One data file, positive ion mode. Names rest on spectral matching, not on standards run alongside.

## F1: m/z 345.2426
[55.055, 22] C4H7+; [57.070, 54] C4H9+; [69.070, 29] C5H9+; [81.070, 24] C6H9+; [85.101, 44] C6H13+; [95.086, 40] C7H11+; [107.049, 65] C7H7O+; [113.096, 36] C7H13O+; [133.065, 100] C9H9O+; [145.065, 78] C10H9O+; [147.080, 68] C10H11O+; [151.039, 57] C8H7O3+; [157.065, 24] C11H9O+; [159.080, 51] C11H11O+; [173.096, 28] C12H13O+; [185.095, 24] C13H13O+; [327.232, 27] C22H31O2+ (H2O lost); [345.242, 40] precursor.
Call: Composition C22H33O3+; not identified further. Eluted at 5.0 min.

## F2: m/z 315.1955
[58.009, 5]; [119.103, 6]; [162.028, 7]; [181.045, 7]; [181.158, 7] C12H21O+; [187.112, 100] C13H15O+; [197.098, 6]; [315.195, 78] precursor.
Call: Composition C20H27O3+; not identified further. Eluted at 6.1 min.
Candidates for C20H26O3 [M+H]+, with the chance of each: CC(C)c1ccc2c(c1)C(=O)CC1C(C)(C(=O)O)CCCC21C (0.17) | CCC1(CC=C2CCCc3cc(OC)ccc32)C(=O)CCC1O (0.06) | something else (0.77)

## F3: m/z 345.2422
[55.055, 7] C4H7+; [69.070, 9] C5H9+; [81.070, 7] C6H9+; [83.086, 6] C6H11+; [95.085, 6] C7H11+; [97.101, 6] C7H13+; [112.099, 5]; [133.065, 8] C9H9O+; [147.080, 6] C10H11O+; [151.039, 100] C8H7O3+; [161.059, 10] C10H9O2+; [173.060, 5] C11H9O2+; [175.075, 7] C11H11O2+; [177.054, 10] C10H9O3+; [191.070, 14] C11H11O3+; [327.231, 73] C22H31O2+ (H2O lost); [328.235, 7]; [345.242, 32] precursor.
Call: Composition C22H33O3+; not identified further. Eluted at 6.4 min.

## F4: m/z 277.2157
[67.055, 7] C5H7+; [69.070, 7] C5H9+; [79.054, 23] C6H7+; [81.070, 32] C6H9+; [93.070, 43] C7H9+; [95.085, 26] C7H11+; [105.070, 7] C8H9+; [107.085, 41] C8H11+; [109.101, 8] C8H13+; [119.085, 13] C9H11+; [121.101, 31] C9H13+; [133.101, 12] C10H13+; [135.117, 33] C10H15+; [147.117, 8] C11H15+; [149.132, 9] C11H17+; [171.117, 7]; [259.205, 9] C18H27O+ (H2O lost); [277.216, 100] precursor.
Call: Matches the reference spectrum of FA 18:3;O: C18H30O3, ion [M+H-H2O]+. Only the carbons, unsaturation and extra oxygens of the chain are known. (fatty acid). Eluted at 6.4 min.

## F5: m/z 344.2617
[55.055, 12] C4H7+; [57.070, 13] C4H9+; [58.995, 8] C2H3S+; [67.055, 12] C5H7+; [69.070, 27] C5H9+; [76.022, 10] C2H6NS+; [81.070, 28] C6H9+; [83.086, 41] C6H11+; [87.026, 27] C4H7S+; [95.086, 42] C7H11+; [97.101, 9] C7H13+; [101.042, 6] C5H9S+; [109.101, 24] C8H13+; [116.053, 9] C5H10NS+; [240.268, 57] C16H34N+; [298.256, 31] C18H36NS+ (CH2O2 lost); [327.235, 12] C19H35O2S+ (NH3 lost); [344.261, 100] precursor.
Call: Likely formula C19H37NO2S ([M+H]+, ion C19H38NO2S+). Likely class: Carboxylic acids and derivatives. Eluted at 7.0 min.
Candidates for C19H37NO2S [M+H]+, with the chance of each: CCCCCCCCCCCCCCCC1NC(C(=O)O)CS1 (in silico) (0.21) | something else (0.79)

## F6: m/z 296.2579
[57.070, 31] C4H9+; [67.055, 43] C5H7+; [69.070, 13] C5H9+; [81.070, 94] C6H9+; [83.086, 15] C6H11+; [84.960, 12]; [85.065, 25] C5H9O+; [93.070, 15] C7H9+; [95.086, 100] C7H11+; [97.101, 26] C7H13+; [107.085, 14] C8H11+; [109.101, 53] C8H13+; [121.101, 14] C9H13+; [123.117, 33] C9H15+; [135.117, 15] C10H15+; [232.928, 67]; [250.939, 46]; [279.231, 93] C18H31O2+ (NH3 lost).
Call: Composition C18H34NO2+; not identified further. Eluted at 6.1 min.

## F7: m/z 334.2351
[64.944, 4]; [72.055, 4]; [87.998, 5]; [97.940, 4]; [105.070, 47] C8H9+; [136.898, 5]; [224.126, 5] C10H19NNaO3+; [233.239, 5]; [334.236, 100] precursor.
Call: Composition C18H33NNaO3+; not identified further. This ion alone may not settle the call. Eluted at 4.9 min.

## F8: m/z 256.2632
[55.055, 5] C4H7+; [57.037, 3]; [57.070, 6] C4H9+; [69.070, 7] C5H9+; [70.065, 8] C4H8N+; [80.948, 12]; [82.945, 3]; [83.086, 7] C6H11+; [84.081, 16] C5H10N+; [237.977, 3]; [256.263, 100] precursor.
Call: Composition C16H34NO+; not identified further. Eluted at 8.5 min.

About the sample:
Organism: Homo sapiens
Acquired on: Q Exactive
Preparation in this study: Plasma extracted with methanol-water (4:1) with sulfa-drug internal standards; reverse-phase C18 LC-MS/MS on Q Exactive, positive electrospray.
This injection: extract: methanol-water (4:1); time: Visit1; sampling clock time: 8:05; material: blood plasma; clinical group: healthy baseline; method: C18 positive mode Q Exactive
Dataset: ONR Primary - Human-Plasma
